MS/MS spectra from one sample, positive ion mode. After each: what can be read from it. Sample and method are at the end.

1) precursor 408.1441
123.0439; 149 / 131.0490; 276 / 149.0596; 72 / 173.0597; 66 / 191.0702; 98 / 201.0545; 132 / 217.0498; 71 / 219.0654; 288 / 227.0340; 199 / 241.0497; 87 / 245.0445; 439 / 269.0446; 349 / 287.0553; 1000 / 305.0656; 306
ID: Tentative composition C23H22NO6+. Observed at 5.7 min.
Peak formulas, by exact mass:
123.0439: C7H7O2+
131.0490: C9H7O+
149.0596: C9H9O2+
173.0597: C11H9O2+
191.0702: C11H11O3+
201.0545: C12H9O3+
217.0498: C12H9O4+
219.0654: C12H11O4+
227.0340: C13H7O4+
241.0497: C14H9O4+
245.0445: C13H9O5+
269.0446: C15H9O5+
287.0553: C15H11O6+

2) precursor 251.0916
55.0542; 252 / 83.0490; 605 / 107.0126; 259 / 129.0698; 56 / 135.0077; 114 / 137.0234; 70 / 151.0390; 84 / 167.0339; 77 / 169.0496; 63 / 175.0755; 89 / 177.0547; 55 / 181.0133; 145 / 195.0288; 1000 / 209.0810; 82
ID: C13H15O5+; most likely C13H14O5 as [M+H]+. No structure assigned. Observed at 6.9 min.
Ranked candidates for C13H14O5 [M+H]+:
Cyclolanceaefolic acid methyl ester, COC(=O)c1cc(O)c2c(c1)C(=O)CC(C)(C)O2 (0.14)
lanceaefolic acid methyl ester, COC(=O)c1cc(O)c(O)c(C(=O)C=C(C)C)c1 (0.09)
COC(=O)c1cc(O)cc2c1C(=O)CC(C)(C)O2 (0.08)
not listed (0.69)
Peak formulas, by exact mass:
55.0542: C4H7+
83.0490: C5H7O+
129.0698: C10H9+
137.0234: C7H5O3+
151.0390: C8H7O3+
167.0339: C8H7O4+
169.0496: C8H9O4+
175.0755: C11H11O2+
177.0547: C10H9O3+
181.0133: C8H5O5+
195.0288: C9H7O5+
209.0810: C11H13O4+

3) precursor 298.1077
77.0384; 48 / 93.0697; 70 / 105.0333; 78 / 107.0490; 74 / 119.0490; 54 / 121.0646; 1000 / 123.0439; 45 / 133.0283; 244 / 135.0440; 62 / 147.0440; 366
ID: Ion formula C17H16NO4+; adduct and structure open. Observed at 5.3 min.
Peak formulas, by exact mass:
77.0384: C6H5+
93.0697: C7H9+
105.0333: C7H5O+
107.0490: C7H7O+
119.0490: C8H7O+
121.0646: C8H9O+
123.0439: C7H7O2+
133.0283: C8H5O2+
135.0440: C8H7O2+
147.0440: C9H7O2+

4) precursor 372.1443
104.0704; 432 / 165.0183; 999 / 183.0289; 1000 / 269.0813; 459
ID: C20H22NO6+; most likely C20H21NO6 as [M+H]+. No structure assigned. Observed at 5.9 min.
Peak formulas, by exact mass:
104.0704: C4H10NO2+
165.0183: C8H5O4+
183.0289: C8H7O5+
269.0813: C16H13O4+

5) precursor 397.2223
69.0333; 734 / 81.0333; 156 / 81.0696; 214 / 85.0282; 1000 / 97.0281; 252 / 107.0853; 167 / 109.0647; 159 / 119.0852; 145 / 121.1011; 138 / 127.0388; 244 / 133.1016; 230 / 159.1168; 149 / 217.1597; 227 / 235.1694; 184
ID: Ion formula C21H33O7+; adduct and structure open. Observed at 5.5 min.
Peak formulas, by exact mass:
69.0333: C4H5O+
81.0333: C5H5O+
81.0696: C6H9+
85.0282: C4H5O2+
97.0281: C5H5O2+
107.0853: C8H11+
109.0647: C7H9O+
119.0852: C9H11+
121.1011: C9H13+
127.0388: C6H7O3+
133.1016: C10H13+
159.1168: C12H15+
235.1694: C15H23O2+

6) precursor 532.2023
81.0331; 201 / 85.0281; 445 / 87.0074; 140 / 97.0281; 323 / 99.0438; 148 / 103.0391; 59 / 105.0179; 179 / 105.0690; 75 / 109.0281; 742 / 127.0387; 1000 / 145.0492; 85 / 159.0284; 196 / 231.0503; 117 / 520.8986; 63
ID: C23H34NO13+; most likely C23H30O13 as [M+NH4]+. No structure assigned. Observed at 6.1 min.
Peak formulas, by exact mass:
81.0331: C5H5O+
85.0281: C4H5O2+
87.0074: C3H3O3+
97.0281: C5H5O2+
99.0438: C5H7O2+
103.0391: C4H7O3+
105.0179: C3H5O4+
105.0690: C8H9+
109.0281: C6H5O2+
127.0387: C6H7O3+
145.0492: C6H9O4+
159.0284: C6H7O5+
231.0503: C9H11O7+

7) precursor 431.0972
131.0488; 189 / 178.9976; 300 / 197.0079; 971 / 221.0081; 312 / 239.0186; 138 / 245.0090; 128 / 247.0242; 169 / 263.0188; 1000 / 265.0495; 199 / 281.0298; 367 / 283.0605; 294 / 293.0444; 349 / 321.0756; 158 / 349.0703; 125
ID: Ion formula C21H19O10+; adduct and structure open. Observed at 7.0 min.
Peak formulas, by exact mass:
131.0488: C9H7O+
197.0079: C8H5O6+
239.0186: C10H7O7+
247.0242: C12H7O6+
263.0188: C12H7O7+
265.0495: C16H9O4+
281.0298: C12H9O8+
283.0605: C16H11O5+
293.0444: C17H9O5+
321.0756: C19H13O5+
349.0703: C20H13O6+

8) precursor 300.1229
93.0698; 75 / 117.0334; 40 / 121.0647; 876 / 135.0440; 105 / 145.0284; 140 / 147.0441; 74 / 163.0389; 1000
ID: n-trans-caffeoyltyramine, C17H17NO4, [M+H]+, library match (level 2). SMILES O=C(C=Cc1ccc(O)c(O)c1)NCCc1ccc(O)cc1. Observed at 5.3 min.
Peak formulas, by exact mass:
93.0698: C7H9+
121.0647: C8H9O+
135.0440: C8H7O2+
145.0284: C9H5O2+
163.0389: C9H7O3+ caffeoyl acylium

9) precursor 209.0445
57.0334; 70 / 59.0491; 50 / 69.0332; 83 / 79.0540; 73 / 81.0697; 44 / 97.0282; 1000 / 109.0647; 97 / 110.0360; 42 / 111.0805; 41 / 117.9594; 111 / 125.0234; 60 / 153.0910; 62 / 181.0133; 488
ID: Ion formula C10H9O5+; adduct and structure open. Observed at 6.9 min.
Peak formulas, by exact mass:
57.0334: C3H5O+
69.0332: C4H5O+
79.0540: C6H7+
97.0282: C5H5O2+
109.0647: C7H9O+
125.0234: C6H5O3+
181.0133: C8H5O5+

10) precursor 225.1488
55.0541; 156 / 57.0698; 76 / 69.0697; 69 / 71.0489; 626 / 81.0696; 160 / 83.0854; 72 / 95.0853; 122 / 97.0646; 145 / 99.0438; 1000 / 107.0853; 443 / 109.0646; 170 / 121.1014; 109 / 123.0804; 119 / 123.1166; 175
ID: Ion formula C13H21O3+; adduct and structure open. Another ion of the same compound would help confirm this. Observed at 5.6 min.
Peak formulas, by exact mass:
55.0541: C4H7+
57.0698: C4H9+
69.0697: C5H9+
71.0489: C4H7O+
81.0696: C6H9+
83.0854: C6H11+
95.0853: C7H11+
97.0646: C6H9O+
99.0438: C5H7O2+
107.0853: C8H11+
109.0646: C7H9O+
121.1014: C9H13+
123.0804: C8H11O+
123.1166: C9H15+

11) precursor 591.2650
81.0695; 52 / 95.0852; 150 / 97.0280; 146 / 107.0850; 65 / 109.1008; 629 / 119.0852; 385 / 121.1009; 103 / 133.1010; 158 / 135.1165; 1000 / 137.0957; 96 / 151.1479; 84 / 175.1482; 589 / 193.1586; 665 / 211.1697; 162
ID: Ion formula C27H43O14+; adduct and structure open. Observed at 5.6 min.
Peak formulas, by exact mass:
81.0695: C6H9+
95.0852: C7H11+
97.0280: C5H5O2+
107.0850: C8H11+
109.1008: C8H13+
119.0852: C9H11+
121.1009: C9H13+
133.1010: C10H13+
135.1165: C10H15+
137.0957: C9H13O+
151.1479: C11H19+
175.1482: C13H19+
193.1586: C13H21O+
211.1697: C13H23O2+

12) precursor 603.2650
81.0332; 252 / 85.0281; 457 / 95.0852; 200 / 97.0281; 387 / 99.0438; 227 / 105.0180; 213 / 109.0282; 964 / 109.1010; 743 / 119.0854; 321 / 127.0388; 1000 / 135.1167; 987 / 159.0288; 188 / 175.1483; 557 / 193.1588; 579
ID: Ion formula C28H43O14+; adduct and structure open. Observed at 6.5 min.
Peak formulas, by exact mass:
81.0332: C5H5O+
85.0281: C4H5O2+
95.0852: C7H11+
97.0281: C5H5O2+
99.0438: C5H7O2+
105.0180: C3H5O4+
109.0282: C6H5O2+
109.1010: C8H13+
119.0854: C9H11+
127.0388: C6H7O3+
135.1167: C10H15+
159.0288: C6H7O5+
175.1483: C13H19+
193.1588: C13H21O+

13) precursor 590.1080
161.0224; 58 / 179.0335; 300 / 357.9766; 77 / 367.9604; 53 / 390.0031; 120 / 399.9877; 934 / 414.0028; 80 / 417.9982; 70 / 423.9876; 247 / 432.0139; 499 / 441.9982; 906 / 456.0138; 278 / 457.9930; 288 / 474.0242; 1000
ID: No annotation. Observed at 6.0 min.

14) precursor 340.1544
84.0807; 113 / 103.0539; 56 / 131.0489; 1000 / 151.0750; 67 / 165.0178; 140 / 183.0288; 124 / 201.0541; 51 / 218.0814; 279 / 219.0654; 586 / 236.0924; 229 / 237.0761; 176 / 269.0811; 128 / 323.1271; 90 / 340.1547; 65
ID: Ion formula C20H22NO4+; adduct and structure open. Observed at 6.8 min.
Peak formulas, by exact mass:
84.0807: C5H10N+
103.0539: C8H7+
131.0489: C9H7O+
151.0750: C9H11O2+
165.0178: C8H5O4+
201.0541: C12H9O3+
218.0814: C12H12NO3+
219.0654: C12H11O4+
269.0811: C16H13O4+
323.1271: C20H19O4+
340.1547: C20H22NO4+ precursor

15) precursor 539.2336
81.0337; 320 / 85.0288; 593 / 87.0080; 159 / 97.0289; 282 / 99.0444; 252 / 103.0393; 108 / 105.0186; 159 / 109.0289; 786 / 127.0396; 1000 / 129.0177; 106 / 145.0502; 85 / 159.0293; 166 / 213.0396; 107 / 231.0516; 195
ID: Ion formula C23H39O14+; adduct and structure open. Observed at 5.3 min.
Peak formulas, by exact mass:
81.0337: C5H5O+
85.0288: C4H5O2+
87.0080: C3H3O3+
97.0289: C5H5O2+
99.0444: C5H7O2+
103.0393: C4H7O3+
105.0186: C3H5O4+
109.0289: C6H5O2+
127.0396: C6H7O3+
129.0177: C5H5O4+
145.0502: C6H9O4+
159.0293: C6H7O5+
213.0396: C9H9O6+

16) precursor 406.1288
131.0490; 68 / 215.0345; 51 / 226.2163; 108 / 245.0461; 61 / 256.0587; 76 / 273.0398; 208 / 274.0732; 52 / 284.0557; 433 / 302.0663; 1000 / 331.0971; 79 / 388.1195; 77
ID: Ion formula C23H20NO6+; adduct and structure open. Observed at 5.7 min.
Peak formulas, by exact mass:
131.0490: C9H7O+
215.0345: C12H7O4+
273.0398: C14H9O6+
284.0557: C15H10NO5+
302.0663: C15H12NO6+
331.0971: C21H15O4+

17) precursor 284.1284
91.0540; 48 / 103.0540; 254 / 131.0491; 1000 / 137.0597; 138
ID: Ion formula C17H18NO3+; adduct and structure open. Observed at 6.9 min.
Peak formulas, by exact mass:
91.0540: C7H7+
103.0540: C8H7+
131.0491: C9H7O+
137.0597: C8H9O2+

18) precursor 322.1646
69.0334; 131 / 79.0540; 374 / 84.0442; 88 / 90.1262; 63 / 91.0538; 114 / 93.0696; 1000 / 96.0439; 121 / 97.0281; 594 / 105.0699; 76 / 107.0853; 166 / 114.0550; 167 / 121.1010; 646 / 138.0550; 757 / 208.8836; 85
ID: Tentative composition C17H24NO5+. Observed at 5.9 min.
Peak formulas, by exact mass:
69.0334: C4H5O+
79.0540: C6H7+
84.0442: C4H6NO+
91.0538: C7H7+
93.0696: C7H9+
96.0439: C5H6NO+
97.0281: C5H5O2+
105.0699: C8H9+
107.0853: C8H11+
114.0550: C5H8NO2+
121.1010: C9H13+
138.0550: C7H8NO2+

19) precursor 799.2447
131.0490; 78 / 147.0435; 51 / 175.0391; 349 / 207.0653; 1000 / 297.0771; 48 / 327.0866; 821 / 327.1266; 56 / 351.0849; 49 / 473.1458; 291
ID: C39H43O18+; most likely C39H42O18 as [M+H]+. No structure assigned. Likely class: Flavonoids. Observed at 6.7 min.
Ranked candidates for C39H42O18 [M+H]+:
COc1cc(C=CC(=O)OCC2OC(c3c(OC)cc4oc(-c5ccc(O)cc5)cc(=O)c4c3O)C(OC3OC(C)C(O)C(O)C3O)C(O)C2O)cc(OC)c1O (in silico) (0.11)
not listed (0.89)
Peak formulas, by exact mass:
131.0490: C9H7O+
147.0435: C9H7O2+
175.0391: C10H7O3+
207.0653: C11H11O4+
327.0866: C18H15O6+
351.0849: C20H15O6+

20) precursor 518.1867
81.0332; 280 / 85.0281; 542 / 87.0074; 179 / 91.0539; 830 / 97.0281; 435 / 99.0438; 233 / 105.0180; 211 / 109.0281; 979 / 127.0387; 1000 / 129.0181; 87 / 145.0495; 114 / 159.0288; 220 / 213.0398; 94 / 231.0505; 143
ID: C22H32NO13+; most likely C22H28O13 as [M+NH4]+. No structure assigned. Observed at 5.5 min.
Peak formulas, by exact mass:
81.0332: C5H5O+
85.0281: C4H5O2+
87.0074: C3H3O3+
91.0539: C7H7+
97.0281: C5H5O2+
99.0438: C5H7O2+
105.0180: C3H5O4+
109.0281: C6H5O2+
127.0387: C6H7O3+
129.0181: C5H5O4+
145.0495: C6H9O4+
159.0288: C6H7O5+
213.0398: C9H9O6+
231.0505: C9H11O7+

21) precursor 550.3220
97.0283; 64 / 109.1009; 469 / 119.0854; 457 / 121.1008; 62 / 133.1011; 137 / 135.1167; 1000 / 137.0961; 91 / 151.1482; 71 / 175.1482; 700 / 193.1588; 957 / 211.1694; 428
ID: C26H48NO11+; most likely C26H44O11 as [M+NH4]+. No structure assigned. Observed at 5.2 min.
Peak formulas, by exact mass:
97.0283: C5H5O2+
109.1009: C8H13+
119.0854: C9H11+
121.1008: C9H13+
133.1011: C10H13+
135.1167: C10H15+
137.0961: C9H13O+
151.1482: C11H19+
175.1482: C13H19+
193.1588: C13H21O+
211.1694: C13H23O2+

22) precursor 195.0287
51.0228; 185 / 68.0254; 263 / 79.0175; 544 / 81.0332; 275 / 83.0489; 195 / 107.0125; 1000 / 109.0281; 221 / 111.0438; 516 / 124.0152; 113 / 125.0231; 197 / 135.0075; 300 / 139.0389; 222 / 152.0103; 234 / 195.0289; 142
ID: Ion formula C9H7O5+; adduct and structure open. Observed at 6.0 min.
Peak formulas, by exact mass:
51.0228: C4H3+
79.0175: C5H3O+
81.0332: C5H5O+
109.0281: C6H5O2+
111.0438: C6H7O2+
124.0152: C6H4O3+•
125.0231: C6H5O3+
139.0389: C7H7O3+
152.0103: C7H4O4+•
195.0289: C9H7O5+ precursor

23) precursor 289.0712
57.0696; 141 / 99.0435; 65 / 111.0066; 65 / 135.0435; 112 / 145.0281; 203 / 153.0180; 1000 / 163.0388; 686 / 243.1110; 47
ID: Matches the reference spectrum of Eriodictyol. Formula C15H12O6, ion [M+H]+, structure O=C1CC(c2ccc(O)c(O)c2)Oc2cc(O)cc(O)c21. Could also be O=C1c2cc(O)cc(O)c2OCC1c1ccc(O)c(O)c1. Observed at 6.3 min.
Peak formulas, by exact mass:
111.0066: C5H3O3+
135.0435: C8H7O2+
145.0281: C9H5O2+
153.0180: C7H5O4+
163.0388: C9H7O3+

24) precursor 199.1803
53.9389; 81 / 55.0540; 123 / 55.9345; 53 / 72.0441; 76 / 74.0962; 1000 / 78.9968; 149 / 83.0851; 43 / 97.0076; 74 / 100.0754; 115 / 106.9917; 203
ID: C11H23N2O+; most likely C11H22N2O as [M+H]+. No structure assigned. Observed at 6.0 min.
Ranked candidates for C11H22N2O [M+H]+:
3-cyclohexyl-1,1-diethylurea, CCN(CC)C(=O)NC1CCCCC1 (0.20)
not listed (0.80)
Peak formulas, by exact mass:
55.0540: C4H7+
72.0441: C3H6NO+
74.0962: C4H12N+
83.0851: C6H11+
100.0754: C5H10NO+

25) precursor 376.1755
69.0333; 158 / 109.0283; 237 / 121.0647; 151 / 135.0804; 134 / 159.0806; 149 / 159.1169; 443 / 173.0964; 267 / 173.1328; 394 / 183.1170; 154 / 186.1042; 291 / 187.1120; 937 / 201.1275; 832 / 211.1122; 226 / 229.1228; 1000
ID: Ion formula C20H26NO6+; adduct and structure open. Observed at 5.4 min.
Peak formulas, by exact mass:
69.0333: C4H5O+
109.0283: C6H5O2+
121.0647: C8H9O+
135.0804: C9H11O+
159.0806: C11H11O+
159.1169: C12H15+
173.0964: C12H13O+
173.1328: C13H17+
183.1170: C14H15+
186.1042: C13H14O+•
187.1120: C13H15O+
201.1275: C14H17O+
211.1122: C15H15O+
229.1228: C15H17O2+

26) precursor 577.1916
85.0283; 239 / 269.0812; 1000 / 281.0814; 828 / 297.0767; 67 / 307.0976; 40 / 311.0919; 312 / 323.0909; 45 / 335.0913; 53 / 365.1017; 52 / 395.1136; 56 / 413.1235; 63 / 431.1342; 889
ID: C28H33O13+; most likely C28H32O13 as [M+H]+. No structure assigned. Observed at 5.2 min.
Ranked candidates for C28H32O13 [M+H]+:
COc1cc(O)c2c(=O)cc(-c3ccccc3)oc2c1C1OC(CO)C(O)C(O)C1OC1OC(C)C(O)C(O)C1O (in silico) (0.13)
not listed (0.87)
Peak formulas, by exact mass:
85.0283: C4H5O2+
269.0812: C16H13O4+
281.0814: C17H13O4+
311.0919: C18H15O5+
323.0909: C19H15O5+
335.0913: C20H15O5+
365.1017: C21H17O6+
413.1235: C22H21O8+
431.1342: C22H23O9+

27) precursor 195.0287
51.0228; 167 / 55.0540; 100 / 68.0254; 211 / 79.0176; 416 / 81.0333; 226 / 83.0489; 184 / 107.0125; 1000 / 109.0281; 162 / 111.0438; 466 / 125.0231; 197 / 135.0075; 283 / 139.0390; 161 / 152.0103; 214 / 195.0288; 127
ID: Ion formula C9H7O5+; adduct and structure open. Possibly formed in the source. Observed at 6.9 min.
Peak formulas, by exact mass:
51.0228: C4H3+
79.0176: C5H3O+
81.0333: C5H5O+
109.0281: C6H5O2+
111.0438: C6H7O2+
125.0231: C6H5O3+
139.0390: C7H7O3+
152.0103: C7H4O4+•
195.0288: C9H7O5+ precursor

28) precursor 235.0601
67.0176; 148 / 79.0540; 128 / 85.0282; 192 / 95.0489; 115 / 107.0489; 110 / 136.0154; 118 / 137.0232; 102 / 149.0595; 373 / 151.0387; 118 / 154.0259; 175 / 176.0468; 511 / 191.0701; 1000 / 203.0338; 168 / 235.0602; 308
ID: Ion formula C12H11O5+; adduct and structure open. Possibly formed in the source. Observed at 6.9 min.
Peak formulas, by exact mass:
67.0176: C4H3O+
79.0540: C6H7+
85.0282: C4H5O2+
95.0489: C6H7O+
107.0489: C7H7O+
136.0154: C7H4O3+•
137.0232: C7H5O3+
149.0595: C9H9O2+
151.0387: C8H7O3+
154.0259: C7H6O4+•
176.0468: C10H8O3+•
191.0701: C11H11O3+
203.0338: C11H7O4+
235.0602: C12H11O5+ precursor

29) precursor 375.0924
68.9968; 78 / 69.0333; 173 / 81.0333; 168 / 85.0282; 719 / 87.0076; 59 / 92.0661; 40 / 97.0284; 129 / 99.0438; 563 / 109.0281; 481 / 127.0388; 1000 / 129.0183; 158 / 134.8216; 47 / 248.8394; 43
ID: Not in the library, but it fragments like Licoagroside B (Cc1occc(=O)c1OC1OC(COC(=O)CC(C)(O)CC(=O)O)C(O)C(O)C1O) offset by -58.0419 = -C3H6O. Ion C15H19O11+, neutral C15H18O11. The formula is firmer than the structure. Observed at 5.6 min.
Peak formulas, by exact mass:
68.9968: C3HO2+
69.0333: C4H5O+
81.0333: C5H5O+
85.0282: C4H5O2+
87.0076: C3H3O3+
97.0284: C5H5O2+
99.0438: C5H7O2+
109.0281: C6H5O2+
127.0388: C6H7O3+
129.0183: C5H5O4+

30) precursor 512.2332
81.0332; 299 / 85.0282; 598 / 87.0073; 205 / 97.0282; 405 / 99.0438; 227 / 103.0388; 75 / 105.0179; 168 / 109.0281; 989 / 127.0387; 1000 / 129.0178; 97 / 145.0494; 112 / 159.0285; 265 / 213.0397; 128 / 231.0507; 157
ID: C21H38NO13+; most likely C21H34O13 as [M+NH4]+. No structure assigned. Observed at 6.9 min.
Peak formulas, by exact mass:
81.0332: C5H5O+
85.0282: C4H5O2+
87.0073: C3H3O3+
97.0282: C5H5O2+
99.0438: C5H7O2+
103.0388: C4H7O3+
105.0179: C3H5O4+
109.0281: C6H5O2+
127.0387: C6H7O3+
129.0178: C5H5O4+
145.0494: C6H9O4+
159.0285: C6H7O5+
213.0397: C9H9O6+

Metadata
Source: Piper
Mass spectrometer: Orbitrap ID-X
Preparation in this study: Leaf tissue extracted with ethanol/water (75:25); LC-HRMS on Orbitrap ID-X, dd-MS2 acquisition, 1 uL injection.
Sample: method: LC-HRMS Orbitrap ID-X, dd-MS2, 1 uL injection; extract: ethanol/water 75:25; material: leaf
Title: Piper Plants LC-HRMS Screening
Repository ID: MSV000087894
